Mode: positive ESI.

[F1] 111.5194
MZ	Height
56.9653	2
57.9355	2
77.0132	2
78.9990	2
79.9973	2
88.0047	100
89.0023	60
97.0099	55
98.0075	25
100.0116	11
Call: No annotation. RT = 12.3 min

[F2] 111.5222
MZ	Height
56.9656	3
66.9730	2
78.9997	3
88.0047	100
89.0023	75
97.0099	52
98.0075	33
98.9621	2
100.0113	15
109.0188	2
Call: No confident match or formula. RT = 12.3 min

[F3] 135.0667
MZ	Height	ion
67.0297	5	C3H3N2+ (C3H4N2 lost)
68.0249	2
79.0547	6
93.0451	11	C5H5N2+ (CH2N2 lost)
93.0702	3
94.0402	2	C4H4N3+ (C2H3N lost)
107.0493	3
107.0605	2
107.0858	6
108.0559	1	C5H6N3+ (HCN lost)
118.0400	1	C6H4N3+ (NH3 lost)
135.0663	100	precursor
Call: Likely formula C6H6N4 ([M+H]+, ion C6H7N4+). RT = 12.3 min.
Structure candidates for C6H6N4 [M+H]+, most likely first: 2-amino-4-methylpyrimidine-5-carbonitrile, Cc1nc(N)ncc1C#N (6%); 2-amino-6-methylpyrimidine-4-carbonitrile, Cc1cc(C#N)nc(N)n1 (5%); other (89%)

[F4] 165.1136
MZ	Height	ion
59.0611	7	C2H7N2+ (C6H6N2 lost)
66.0345	15	C4H4N+ (C4H9N3 lost)
83.0609	31	C4H7N2+ (C4H6N2 lost)
107.0607	100	C6H7N2+ (C2H6N2 lost)
124.0871	40	C6H10N3+ (C2H3N lost)
125.0711	1
148.0869	80	C8H10N3+ (NH3 lost)
165.1136	57	precursor
Call: Composition C8H13N4+; not identified further. RT = 12.1 min

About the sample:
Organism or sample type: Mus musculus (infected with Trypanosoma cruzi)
MS platform: Q Exactive
Treatment: carnitine
Material: blood plasma
Health: acute Chagas disease
Extract: methanol (100%)
Method: polar C18, positive mode, Q Exactive
Latitude and longitude as deposited: 35.19 N, 97.44 W
Title: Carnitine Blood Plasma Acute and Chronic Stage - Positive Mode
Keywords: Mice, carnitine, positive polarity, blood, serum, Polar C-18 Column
